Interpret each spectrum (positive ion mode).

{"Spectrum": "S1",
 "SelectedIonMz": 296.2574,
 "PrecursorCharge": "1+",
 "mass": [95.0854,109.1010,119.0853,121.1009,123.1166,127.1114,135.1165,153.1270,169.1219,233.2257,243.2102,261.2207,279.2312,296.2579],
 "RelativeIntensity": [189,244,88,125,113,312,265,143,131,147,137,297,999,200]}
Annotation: Ion formula C18H34NO2+; adduct and structure open. RT 500 s.
Fragment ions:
m/z 95.0854 C7H11+
m/z 109.1010 C8H13+
m/z 119.0853 C9H11+
m/z 121.1009 C9H13+
m/z 123.1166 C9H15+
m/z 127.1114 C8H15O+
m/z 135.1165 C10H15+
m/z 153.1270 C10H17O+
m/z 169.1219 C10H17O2+
m/z 233.2257 C17H29+ (loss of CH5NO2)
m/z 243.2102 C18H27+ (loss of 2 H2O + NH3)
m/z 261.2207 C18H29O+ (loss of H2O + NH3)
m/z 279.2312 C18H31O2+ (loss of NH3)
m/z 296.2579 C18H34NO2+ precursor

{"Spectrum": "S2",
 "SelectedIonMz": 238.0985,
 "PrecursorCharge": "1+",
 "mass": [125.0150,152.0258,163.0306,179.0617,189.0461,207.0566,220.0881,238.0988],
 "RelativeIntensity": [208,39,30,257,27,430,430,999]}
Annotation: [M+H]+, C13H16ClNO, CNC1(c2ccccc2Cl)CCCCC1=O, Ketamine [level 2]. Belongs to Benzenoids > Benzene and substituted derivatives. RT 501 s.
Fragment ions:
m/z 125.0150 C7H6Cl+ chlorobenzyl
m/z 152.0258 C8H7ClN+ (loss of C5H10O)
m/z 163.0306 C10H8Cl+ (loss of C3H9NO)
m/z 179.0617 C11H12Cl+ (loss of C2H5NO)
m/z 189.0461 C12H10Cl+ (loss of CH7NO)
m/z 207.0566 C12H12ClO+ (loss of CH5N)
m/z 220.0881 C13H15ClN+ (loss of H2O)
m/z 238.0988 C13H17ClNO+ precursor

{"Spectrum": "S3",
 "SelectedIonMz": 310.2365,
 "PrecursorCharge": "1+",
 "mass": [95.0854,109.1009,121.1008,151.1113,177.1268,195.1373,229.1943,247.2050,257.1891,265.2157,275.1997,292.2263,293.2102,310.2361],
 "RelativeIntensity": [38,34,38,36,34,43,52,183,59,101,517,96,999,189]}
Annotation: Ion formula C18H32NO3+; adduct and structure open. RT 502 s.
Fragment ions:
m/z 195.1373 C12H19O2+
m/z 229.1943 C17H25+ (loss of CH7NO3)
m/z 247.2050 C17H27O+ (loss of CH5NO2)
m/z 257.1891 C18H25O+ (loss of 2 H2O + NH3)
m/z 265.2157 C17H29O2+ (loss of CH3NO)
m/z 275.1997 C18H27O2+ (loss of H2O + NH3)
m/z 292.2263 C18H30NO2+ (loss of H2O)
m/z 293.2102 C18H29O3+ (loss of NH3)
m/z 310.2361 C18H32NO3+ precursor

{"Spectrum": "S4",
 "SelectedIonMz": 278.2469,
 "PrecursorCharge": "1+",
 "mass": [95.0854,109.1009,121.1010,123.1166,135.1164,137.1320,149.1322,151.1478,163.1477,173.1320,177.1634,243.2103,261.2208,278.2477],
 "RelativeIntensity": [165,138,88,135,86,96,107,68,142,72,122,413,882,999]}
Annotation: Ion formula C18H32NO+; adduct and structure open. RT 503 s.
Fragment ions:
m/z 95.0854 C7H11+
m/z 109.1009 C8H13+
m/z 121.1010 C9H13+
m/z 123.1166 C9H15+
m/z 135.1164 C10H15+
m/z 137.1320 C10H17+
m/z 149.1322 C11H17+
m/z 151.1478 C11H19+
m/z 163.1477 C12H19+
m/z 177.1634 C13H21+
m/z 243.2103 C18H27+ (loss of H2O + NH3)
m/z 261.2208 C18H29O+ (loss of NH3)
m/z 278.2477 C18H32NO+ precursor

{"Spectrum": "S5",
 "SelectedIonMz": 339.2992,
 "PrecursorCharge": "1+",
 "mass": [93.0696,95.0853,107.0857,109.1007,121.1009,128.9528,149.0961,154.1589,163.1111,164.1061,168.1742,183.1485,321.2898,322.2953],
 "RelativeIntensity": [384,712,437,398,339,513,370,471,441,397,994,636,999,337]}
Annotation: Best ion formula, uncertain: C20H39N2O2+. RT 521 s.
Fragment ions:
m/z 93.0696 C7H9+
m/z 95.0853 C7H11+
m/z 107.0857 C8H11+
m/z 109.1007 C8H13+
m/z 121.1009 C9H13+
m/z 149.0961 C10H13O+
m/z 154.1589 C10H20N+
m/z 163.1111 C11H15O+
m/z 164.1061 C10H14NO+
m/z 168.1742 C11H22N+
m/z 183.1485 C10H19N2O+
m/z 321.2898 C20H37N2O+ (loss of H2O)

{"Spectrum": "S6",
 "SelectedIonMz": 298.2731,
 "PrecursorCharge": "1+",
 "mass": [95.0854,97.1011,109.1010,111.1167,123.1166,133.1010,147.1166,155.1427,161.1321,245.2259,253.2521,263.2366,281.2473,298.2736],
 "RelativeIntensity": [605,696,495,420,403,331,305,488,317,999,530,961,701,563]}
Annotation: Ion formula C18H36NO2+; adduct and structure open. Class: Fatty Acyls. RT 540 s.
Fragment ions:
m/z 95.0854 C7H11+
m/z 97.1011 C7H13+
m/z 109.1010 C8H13+
m/z 111.1167 C8H15+
m/z 123.1166 C9H15+
m/z 133.1010 C10H13+
m/z 147.1166 C11H15+
m/z 155.1427 C10H19O+
m/z 161.1321 C12H17+
m/z 245.2259 C18H29+ (loss of 2 H2O + NH3)
m/z 253.2521 C17H33O+ (loss of CH3NO)
m/z 263.2366 C18H31O+ (loss of H2O + NH3)
m/z 281.2473 C18H33O2+ (loss of NH3)
m/z 298.2736 C18H36NO2+ precursor

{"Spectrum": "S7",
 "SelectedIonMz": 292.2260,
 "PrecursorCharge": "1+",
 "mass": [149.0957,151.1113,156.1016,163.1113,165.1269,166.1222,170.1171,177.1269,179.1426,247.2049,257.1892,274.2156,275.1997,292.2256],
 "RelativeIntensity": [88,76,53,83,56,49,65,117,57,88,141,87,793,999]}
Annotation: Ion formula C18H30NO2+; adduct and structure open. RT 554 s.
Fragment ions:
m/z 149.0957 C10H13O+
m/z 151.1113 C10H15O+
m/z 156.1016 C8H14NO2+
m/z 163.1113 C11H15O+
m/z 165.1269 C11H17O+
m/z 166.1222 C10H16NO+
m/z 170.1171 C9H16NO2+
m/z 177.1269 C12H17O+
m/z 179.1426 C12H19O+
m/z 247.2049 C17H27O+ (loss of CH3NO)
m/z 257.1892 C18H25O+ (loss of H2O + NH3)
m/z 274.2156 C18H28NO+ (loss of H2O)
m/z 275.1997 C18H27O2+ (loss of NH3)
m/z 292.2256 C18H30NO2+ precursor

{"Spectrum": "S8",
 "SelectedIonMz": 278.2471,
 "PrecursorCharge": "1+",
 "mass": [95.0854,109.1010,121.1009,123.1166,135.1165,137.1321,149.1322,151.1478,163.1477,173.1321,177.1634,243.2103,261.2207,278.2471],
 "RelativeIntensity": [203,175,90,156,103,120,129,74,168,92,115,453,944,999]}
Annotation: Ion formula C18H32NO+; adduct and structure open. RT 564 s.
Fragment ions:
m/z 95.0854 C7H11+
m/z 109.1010 C8H13+
m/z 121.1009 C9H13+
m/z 123.1166 C9H15+
m/z 135.1165 C10H15+
m/z 137.1321 C10H17+
m/z 149.1322 C11H17+
m/z 151.1478 C11H19+
m/z 163.1477 C12H19+
m/z 177.1634 C13H21+
m/z 243.2103 C18H27+ (loss of H2O + NH3)
m/z 261.2207 C18H29O+ (loss of NH3)
m/z 278.2471 C18H32NO+ precursor

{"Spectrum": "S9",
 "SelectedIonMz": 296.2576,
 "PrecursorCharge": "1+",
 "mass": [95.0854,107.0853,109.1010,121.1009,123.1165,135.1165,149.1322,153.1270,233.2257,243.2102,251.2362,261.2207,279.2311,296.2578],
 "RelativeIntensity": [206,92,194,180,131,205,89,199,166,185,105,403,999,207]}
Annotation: Ion formula C18H34NO2+; adduct and structure open. RT 565 s.
Fragment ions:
m/z 95.0854 C7H11+
m/z 107.0853 C8H11+
m/z 109.1010 C8H13+
m/z 121.1009 C9H13+
m/z 123.1165 C9H15+
m/z 135.1165 C10H15+
m/z 149.1322 C11H17+
m/z 153.1270 C10H17O+
m/z 233.2257 C17H29+ (loss of CH5NO2)
m/z 243.2102 C18H27+ (loss of 2 H2O + NH3)
m/z 251.2362 C17H31O+ (loss of CH3NO)
m/z 261.2207 C18H29O+ (loss of H2O + NH3)
m/z 279.2311 C18H31O2+ (loss of NH3)
m/z 296.2578 C18H34NO2+ precursor

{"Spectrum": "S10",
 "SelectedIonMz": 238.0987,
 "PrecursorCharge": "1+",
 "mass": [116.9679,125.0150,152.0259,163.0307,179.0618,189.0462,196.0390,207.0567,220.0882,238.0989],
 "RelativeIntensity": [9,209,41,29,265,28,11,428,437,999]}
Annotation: Neutral formula C13H16ClNO ([M+H]+); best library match Ketamine, SMILES CNC1(c2ccccc2Cl)CCCCC1=O. A positional isomer or stereoisomer could give the same spectrum. RT 566 s.
Fragment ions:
m/z 125.0150 C7H6Cl+ chlorobenzyl
m/z 152.0259 C8H7ClN+ (loss of C5H10O)
m/z 163.0307 C10H8Cl+ (loss of C3H9NO)
m/z 179.0618 C11H12Cl+ (loss of C2H5NO)
m/z 189.0462 C12H10Cl+ (loss of CH7NO)
m/z 207.0567 C12H12ClO+ (loss of CH5N)
m/z 220.0882 C13H15ClN+ (loss of H2O)
m/z 238.0989 C13H17ClNO+ precursor

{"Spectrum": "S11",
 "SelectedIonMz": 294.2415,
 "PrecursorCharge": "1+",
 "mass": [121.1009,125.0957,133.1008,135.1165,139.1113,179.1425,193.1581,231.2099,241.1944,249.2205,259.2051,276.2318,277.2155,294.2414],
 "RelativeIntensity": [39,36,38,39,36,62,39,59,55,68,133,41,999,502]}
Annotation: Ion formula C18H32NO2+; adduct and structure open. RT 592 s.
Fragment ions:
m/z 179.1425 C12H19O+
m/z 231.2099 C17H27+ (loss of CH5NO2)
m/z 241.1944 C18H25+ (loss of 2 H2O + NH3)
m/z 249.2205 C17H29O+ (loss of CH3NO)
m/z 259.2051 C18H27O+ (loss of H2O + NH3)
m/z 276.2318 C18H30NO+ (loss of H2O)
m/z 277.2155 C18H29O2+ (loss of NH3)
m/z 294.2414 C18H32NO2+ precursor

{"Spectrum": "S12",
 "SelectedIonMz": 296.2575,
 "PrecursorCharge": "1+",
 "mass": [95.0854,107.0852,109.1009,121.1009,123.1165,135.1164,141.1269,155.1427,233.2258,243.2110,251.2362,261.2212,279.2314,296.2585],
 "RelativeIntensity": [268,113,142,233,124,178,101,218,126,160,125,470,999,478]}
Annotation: Ion formula C18H34NO2+; adduct and structure open. RT 632 s.
Fragment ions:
m/z 95.0854 C7H11+
m/z 107.0852 C8H11+
m/z 109.1009 C8H13+
m/z 121.1009 C9H13+
m/z 123.1165 C9H15+
m/z 135.1164 C10H15+
m/z 141.1269 C9H17O+
m/z 155.1427 C10H19O+
m/z 233.2258 C17H29+ (loss of CH5NO2)
m/z 243.2110 C18H27+ (loss of 2 H2O + NH3)
m/z 251.2362 C17H31O+ (loss of CH3NO)
m/z 261.2212 C18H29O+ (loss of H2O + NH3)
m/z 279.2314 C18H31O2+ (loss of NH3)
m/z 296.2585 C18H34NO2+ precursor

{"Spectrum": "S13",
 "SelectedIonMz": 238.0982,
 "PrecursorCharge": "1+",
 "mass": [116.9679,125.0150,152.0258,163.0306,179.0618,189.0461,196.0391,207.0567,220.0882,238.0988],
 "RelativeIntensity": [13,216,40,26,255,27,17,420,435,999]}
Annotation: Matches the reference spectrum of Ketamine. Formula C13H16ClNO, ion [M+H]+, structure CNC1(c2ccccc2Cl)CCCCC1=O. RT 635 s.
Fragment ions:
m/z 125.0150 C7H6Cl+ chlorobenzyl
m/z 152.0258 C8H7ClN+ (loss of C5H10O)
m/z 163.0306 C10H8Cl+ (loss of C3H9NO)
m/z 179.0618 C11H12Cl+ (loss of C2H5NO)
m/z 189.0461 C12H10Cl+ (loss of CH7NO)
m/z 207.0567 C12H12ClO+ (loss of CH5N)
m/z 220.0882 C13H15ClN+ (loss of H2O)
m/z 238.0988 C13H17ClNO+ precursor

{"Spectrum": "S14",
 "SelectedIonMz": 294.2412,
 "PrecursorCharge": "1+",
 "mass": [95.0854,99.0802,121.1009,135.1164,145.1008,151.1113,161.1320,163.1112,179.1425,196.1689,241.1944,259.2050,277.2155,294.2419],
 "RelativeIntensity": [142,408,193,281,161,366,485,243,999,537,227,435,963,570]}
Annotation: Ion formula C18H32NO2+; adduct and structure open. RT 654 s.
Fragment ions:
m/z 95.0854 C7H11+
m/z 99.0802 C6H11O+
m/z 121.1009 C9H13+
m/z 135.1164 C10H15+
m/z 145.1008 C11H13+
m/z 151.1113 C10H15O+
m/z 161.1320 C12H17+
m/z 163.1112 C11H15O+
m/z 179.1425 C12H19O+
m/z 196.1689 C12H22NO+ (loss of C6H10O)
m/z 241.1944 C18H25+ (loss of 2 H2O + NH3)
m/z 259.2050 C18H27O+ (loss of H2O + NH3)
m/z 277.2155 C18H29O2+ (loss of NH3)
m/z 294.2419 C18H32NO2+ precursor

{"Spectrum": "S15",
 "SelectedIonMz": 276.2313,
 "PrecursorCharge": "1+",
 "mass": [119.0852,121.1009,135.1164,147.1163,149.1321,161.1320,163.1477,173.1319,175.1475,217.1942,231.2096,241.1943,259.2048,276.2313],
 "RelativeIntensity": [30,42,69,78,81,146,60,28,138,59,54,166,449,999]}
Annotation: Ion formula C18H30NO+; adduct and structure open. RT 667 s.
Fragment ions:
m/z 119.0852 C9H11+
m/z 121.1009 C9H13+
m/z 135.1164 C10H15+
m/z 147.1163 C11H15+
m/z 149.1321 C11H17+
m/z 161.1320 C12H17+
m/z 163.1477 C12H19+
m/z 173.1319 C13H17+
m/z 175.1475 C13H19+
m/z 217.1942 C16H25+ (loss of C2H5NO)
m/z 231.2096 C17H27+ (loss of CH3NO)
m/z 241.1943 C18H25+ (loss of H2O + NH3)
m/z 259.2048 C18H27O+ (loss of NH3)
m/z 276.2313 C18H30NO+ precursor

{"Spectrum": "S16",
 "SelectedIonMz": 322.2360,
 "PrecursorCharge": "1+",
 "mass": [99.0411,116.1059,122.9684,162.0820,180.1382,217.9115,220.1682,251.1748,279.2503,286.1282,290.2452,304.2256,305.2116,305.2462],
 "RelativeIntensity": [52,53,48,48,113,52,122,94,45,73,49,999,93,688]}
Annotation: Ion formula C19H32NO3+; adduct and structure open. RT 677 s.
Fragment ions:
m/z 180.1382 C11H18NO+
m/z 220.1682 C14H22NO+
m/z 304.2256 C19H30NO2+ (loss of H2O)
m/z 305.2116 C19H29O3+ (loss of NH3)

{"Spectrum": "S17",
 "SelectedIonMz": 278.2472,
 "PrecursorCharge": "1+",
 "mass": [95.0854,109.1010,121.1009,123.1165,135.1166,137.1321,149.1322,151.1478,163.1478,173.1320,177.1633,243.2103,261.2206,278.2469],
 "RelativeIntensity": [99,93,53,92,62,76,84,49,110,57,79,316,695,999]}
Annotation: Ion formula C18H32NO+; adduct and structure open. RT 690 s.
Fragment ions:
m/z 95.0854 C7H11+
m/z 109.1010 C8H13+
m/z 121.1009 C9H13+
m/z 123.1165 C9H15+
m/z 135.1166 C10H15+
m/z 137.1321 C10H17+
m/z 149.1322 C11H17+
m/z 151.1478 C11H19+
m/z 163.1478 C12H19+
m/z 177.1633 C13H21+
m/z 243.2103 C18H27+ (loss of H2O + NH3)
m/z 261.2206 C18H29O+ (loss of NH3)
m/z 278.2469 C18H32NO+ precursor

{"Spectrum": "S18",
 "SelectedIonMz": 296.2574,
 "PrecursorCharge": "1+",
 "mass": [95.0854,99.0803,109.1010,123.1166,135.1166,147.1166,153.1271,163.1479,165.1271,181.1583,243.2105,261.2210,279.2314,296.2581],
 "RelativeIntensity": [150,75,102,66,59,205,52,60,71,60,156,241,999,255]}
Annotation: Ion formula C18H34NO2+; adduct and structure open. RT 698 s.
Fragment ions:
m/z 95.0854 C7H11+
m/z 99.0803 C6H11O+
m/z 109.1010 C8H13+
m/z 123.1166 C9H15+
m/z 135.1166 C10H15+
m/z 147.1166 C11H15+
m/z 153.1271 C10H17O+
m/z 163.1479 C12H19+
m/z 165.1271 C11H17O+
m/z 181.1583 C12H21O+
m/z 243.2105 C18H27+ (loss of 2 H2O + NH3)
m/z 261.2210 C18H29O+ (loss of H2O + NH3)
m/z 279.2314 C18H31O2+ (loss of NH3)
m/z 296.2581 C18H34NO2+ precursor

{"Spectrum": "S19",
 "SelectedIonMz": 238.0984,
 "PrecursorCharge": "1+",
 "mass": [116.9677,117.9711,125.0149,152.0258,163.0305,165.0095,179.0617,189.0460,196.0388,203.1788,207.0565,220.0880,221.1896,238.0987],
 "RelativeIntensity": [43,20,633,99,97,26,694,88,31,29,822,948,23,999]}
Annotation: [M+H]+, C13H16ClNO, CNC1(c2ccccc2Cl)CCCCC1=O, Ketamine [level 2]. Compound class: Benzene and substituted derivatives. RT 708 s.
Fragment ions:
m/z 125.0149 C7H6Cl+ chlorobenzyl
m/z 152.0258 C8H7ClN+ (loss of C5H10O)
m/z 163.0305 C10H8Cl+ (loss of C3H9NO)
m/z 179.0617 C11H12Cl+ (loss of C2H5NO)
m/z 189.0460 C12H10Cl+ (loss of CH7NO)
m/z 207.0565 C12H12ClO+ (loss of CH5N)
m/z 220.0880 C13H15ClN+ (loss of H2O)
m/z 238.0987 C13H17ClNO+ precursor

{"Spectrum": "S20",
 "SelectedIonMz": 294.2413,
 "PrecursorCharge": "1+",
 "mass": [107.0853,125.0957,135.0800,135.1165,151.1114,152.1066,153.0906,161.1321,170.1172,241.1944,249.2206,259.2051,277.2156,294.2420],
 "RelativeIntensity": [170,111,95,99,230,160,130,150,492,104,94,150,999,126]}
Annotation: Ion formula C18H32NO2+; adduct and structure open. RT 718 s.
Fragment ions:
m/z 107.0853 C8H11+
m/z 125.0957 C8H13O+
m/z 135.0800 C9H11O+
m/z 135.1165 C10H15+
m/z 151.1114 C10H15O+
m/z 152.1066 C9H14NO+
m/z 153.0906 C9H13O2+
m/z 161.1321 C12H17+
m/z 170.1172 C9H16NO2+
m/z 241.1944 C18H25+ (loss of 2 H2O + NH3)
m/z 249.2206 C17H29O+ (loss of CH3NO)
m/z 259.2051 C18H27O+ (loss of H2O + NH3)
m/z 277.2156 C18H29O2+ (loss of NH3)
m/z 294.2420 C18H32NO2+ precursor

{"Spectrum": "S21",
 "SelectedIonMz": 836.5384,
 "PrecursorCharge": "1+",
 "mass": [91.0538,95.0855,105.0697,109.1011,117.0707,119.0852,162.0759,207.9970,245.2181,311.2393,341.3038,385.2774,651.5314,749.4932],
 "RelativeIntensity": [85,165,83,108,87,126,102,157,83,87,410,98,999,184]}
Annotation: Level 3: PS 40:6 | C46H78NO10P | [M+H]+. Sum composition; the individual chains are not resolved. RT 719 s.
Fragment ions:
m/z 91.0538 C7H7+
m/z 95.0855 C7H11+
m/z 105.0697 C8H9+
m/z 109.1011 C8H13+
m/z 119.0852 C9H11+
m/z 162.0759 C6H12NO4+
m/z 341.3038 C21H41O3+

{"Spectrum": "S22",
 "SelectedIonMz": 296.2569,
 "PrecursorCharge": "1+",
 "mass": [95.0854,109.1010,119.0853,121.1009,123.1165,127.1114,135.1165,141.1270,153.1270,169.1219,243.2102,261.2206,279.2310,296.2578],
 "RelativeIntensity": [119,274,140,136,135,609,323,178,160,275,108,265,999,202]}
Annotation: Ion formula C18H34NO2+; adduct and structure open. RT 763 s.
Fragment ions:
m/z 95.0854 C7H11+
m/z 109.1010 C8H13+
m/z 119.0853 C9H11+
m/z 121.1009 C9H13+
m/z 123.1165 C9H15+
m/z 127.1114 C8H15O+
m/z 135.1165 C10H15+
m/z 141.1270 C9H17O+
m/z 153.1270 C10H17O+
m/z 169.1219 C10H17O2+
m/z 243.2102 C18H27+ (loss of 2 H2O + NH3)
m/z 261.2206 C18H29O+ (loss of H2O + NH3)
m/z 279.2310 C18H31O2+ (loss of NH3)
m/z 296.2578 C18H34NO2+ precursor

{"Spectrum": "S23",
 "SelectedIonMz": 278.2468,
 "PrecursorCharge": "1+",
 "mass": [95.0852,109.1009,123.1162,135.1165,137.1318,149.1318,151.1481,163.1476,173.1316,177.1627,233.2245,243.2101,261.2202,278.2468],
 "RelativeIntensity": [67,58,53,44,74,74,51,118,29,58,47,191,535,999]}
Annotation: Ion formula C18H32NO+; adduct and structure open. RT 794 s.
Fragment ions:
m/z 95.0852 C7H11+
m/z 109.1009 C8H13+
m/z 123.1162 C9H15+
m/z 135.1165 C10H15+
m/z 137.1318 C10H17+
m/z 149.1318 C11H17+
m/z 151.1481 C11H19+
m/z 163.1476 C12H19+
m/z 177.1627 C13H21+
m/z 243.2101 C18H27+ (loss of H2O + NH3)
m/z 261.2202 C18H29O+ (loss of NH3)
m/z 278.2468 C18H32NO+ precursor

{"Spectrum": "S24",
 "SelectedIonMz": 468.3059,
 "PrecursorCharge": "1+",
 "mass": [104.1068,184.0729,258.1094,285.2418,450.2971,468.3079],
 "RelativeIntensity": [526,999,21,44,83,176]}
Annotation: lysophosphatidylcholine; LPC 14:0; C22H46NO7P; [M+H]+. Branching and the place of the chain on the backbone are not determined. RT 803 s.
Fragment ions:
m/z 104.1068 C5H14NO+
m/z 184.0729 C5H15NO4P+
m/z 285.2418 C17H33O3+
m/z 450.2971 C22H45NO6P+ (loss of H2O)
m/z 468.3079 C22H47NO7P+ precursor

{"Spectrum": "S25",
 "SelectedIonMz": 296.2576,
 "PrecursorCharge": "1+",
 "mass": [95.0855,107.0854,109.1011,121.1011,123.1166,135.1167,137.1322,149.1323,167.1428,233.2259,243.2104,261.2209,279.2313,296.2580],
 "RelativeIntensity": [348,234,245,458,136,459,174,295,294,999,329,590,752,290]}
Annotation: Ion formula C18H34NO2+; adduct and structure open. RT 826 s.
Fragment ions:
m/z 95.0855 C7H11+
m/z 107.0854 C8H11+
m/z 109.1011 C8H13+
m/z 121.1011 C9H13+
m/z 123.1166 C9H15+
m/z 135.1167 C10H15+
m/z 137.1322 C10H17+
m/z 149.1323 C11H17+
m/z 167.1428 C11H19O+
m/z 233.2259 C17H29+ (loss of CH5NO2)
m/z 243.2104 C18H27+ (loss of 2 H2O + NH3)
m/z 261.2209 C18H29O+ (loss of H2O + NH3)
m/z 279.2313 C18H31O2+ (loss of NH3)
m/z 296.2580 C18H34NO2+ precursor

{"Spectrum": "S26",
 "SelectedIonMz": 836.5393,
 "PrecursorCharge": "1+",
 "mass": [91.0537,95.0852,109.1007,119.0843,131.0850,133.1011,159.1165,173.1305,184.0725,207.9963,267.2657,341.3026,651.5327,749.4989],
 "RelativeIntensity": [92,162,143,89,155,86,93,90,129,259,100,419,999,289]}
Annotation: PS 40:6, C46H78NO10P, [M+H]+; phosphatidylserine by its class-specific fragments. RT 848 s.
Fragment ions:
m/z 91.0537 C7H7+
m/z 95.0852 C7H11+
m/z 109.1007 C8H13+
m/z 119.0843 C9H11+
m/z 131.0850 C10H11+
m/z 133.1011 C10H13+
m/z 159.1165 C12H15+
m/z 341.3026 C21H41O3+

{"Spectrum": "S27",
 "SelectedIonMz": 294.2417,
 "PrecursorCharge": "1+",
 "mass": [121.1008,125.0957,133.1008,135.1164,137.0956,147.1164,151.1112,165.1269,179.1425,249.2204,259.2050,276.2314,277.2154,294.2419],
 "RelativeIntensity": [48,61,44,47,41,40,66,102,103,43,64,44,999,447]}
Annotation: Ion formula C18H32NO2+; adduct and structure open. RT 861 s.
Fragment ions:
m/z 121.1008 C9H13+
m/z 125.0957 C8H13O+
m/z 133.1008 C10H13+
m/z 135.1164 C10H15+
m/z 137.0956 C9H13O+
m/z 151.1112 C10H15O+
m/z 165.1269 C11H17O+
m/z 179.1425 C12H19O+
m/z 249.2204 C17H29O+ (loss of CH3NO)
m/z 259.2050 C18H27O+ (loss of H2O + NH3)
m/z 276.2314 C18H30NO+ (loss of H2O)
m/z 277.2154 C18H29O2+ (loss of NH3)
m/z 294.2419 C18H32NO2+ precursor

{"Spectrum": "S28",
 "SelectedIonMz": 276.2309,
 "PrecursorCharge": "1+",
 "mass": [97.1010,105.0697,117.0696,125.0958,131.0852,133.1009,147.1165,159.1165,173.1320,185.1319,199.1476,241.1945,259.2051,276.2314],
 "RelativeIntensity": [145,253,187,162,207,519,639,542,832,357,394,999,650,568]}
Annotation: Ion formula C18H30NO+; adduct and structure open. RT 875 s.
Fragment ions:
m/z 97.1010 C7H13+
m/z 105.0697 C8H9+
m/z 117.0696 C9H9+
m/z 125.0958 C8H13O+
m/z 131.0852 C10H11+
m/z 133.1009 C10H13+
m/z 147.1165 C11H15+
m/z 159.1165 C12H15+
m/z 173.1320 C13H17+
m/z 199.1476 C15H19+ (loss of C3H11NO)
m/z 241.1945 C18H25+ (loss of H2O + NH3)
m/z 259.2051 C18H27O+ (loss of NH3)
m/z 276.2314 C18H30NO+ precursor

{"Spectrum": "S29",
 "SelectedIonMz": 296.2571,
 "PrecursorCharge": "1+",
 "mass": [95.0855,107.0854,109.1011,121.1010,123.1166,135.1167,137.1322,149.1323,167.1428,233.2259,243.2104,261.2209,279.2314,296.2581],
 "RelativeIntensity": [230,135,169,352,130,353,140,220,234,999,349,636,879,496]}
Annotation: Ion formula C18H34NO2+; adduct and structure open. RT 899 s.
Fragment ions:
m/z 95.0855 C7H11+
m/z 107.0854 C8H11+
m/z 109.1011 C8H13+
m/z 121.1010 C9H13+
m/z 123.1166 C9H15+
m/z 135.1167 C10H15+
m/z 137.1322 C10H17+
m/z 149.1323 C11H17+
m/z 167.1428 C11H19O+
m/z 233.2259 C17H29+ (loss of CH5NO2)
m/z 243.2104 C18H27+ (loss of 2 H2O + NH3)
m/z 261.2209 C18H29O+ (loss of H2O + NH3)
m/z 279.2314 C18H31O2+ (loss of NH3)
m/z 296.2581 C18H34NO2+ precursor

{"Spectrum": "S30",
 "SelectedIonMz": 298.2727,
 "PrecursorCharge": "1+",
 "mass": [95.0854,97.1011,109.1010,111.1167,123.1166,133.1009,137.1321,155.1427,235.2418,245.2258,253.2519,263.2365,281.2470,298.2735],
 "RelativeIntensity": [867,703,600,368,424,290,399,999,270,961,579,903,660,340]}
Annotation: Ion formula C18H36NO2+; adduct and structure open. Class: Fatty Acyls. RT 921 s.
Fragment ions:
m/z 95.0854 C7H11+
m/z 97.1011 C7H13+
m/z 109.1010 C8H13+
m/z 111.1167 C8H15+
m/z 123.1166 C9H15+
m/z 133.1009 C10H13+
m/z 137.1321 C10H17+
m/z 155.1427 C10H19O+
m/z 235.2418 C17H31+ (loss of CH5NO2)
m/z 245.2258 C18H29+ (loss of 2 H2O + NH3)
m/z 253.2519 C17H33O+ (loss of CH3NO)
m/z 263.2365 C18H31O+ (loss of H2O + NH3)
m/z 281.2470 C18H33O2+ (loss of NH3)
m/z 298.2735 C18H36NO2+ precursor
Chance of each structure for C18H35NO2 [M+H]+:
CCCCCCCCCC(=O)CCCCCCCC(N)=O (in silico) 0.13
10-oxooctadecanamide, CCCCCCCCC(=O)CCCCCCCCC(N)=O 0.03
none of these 0.84

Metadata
Organism or sample type: Mus musculus
Instrument: LTQ Orbitrap Velos
Study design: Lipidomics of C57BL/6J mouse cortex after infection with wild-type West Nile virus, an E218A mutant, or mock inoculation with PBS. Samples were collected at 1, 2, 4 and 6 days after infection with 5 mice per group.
Run details: method: LC-MS/MS lipidomics, positive mode, C18 150 mm; time: 6 days; extract: MPLEx chloroform/methanol, lipid phase; treatment: wild-type West Nile virus; material: brain cortex; strain: C57BL/6J
Project: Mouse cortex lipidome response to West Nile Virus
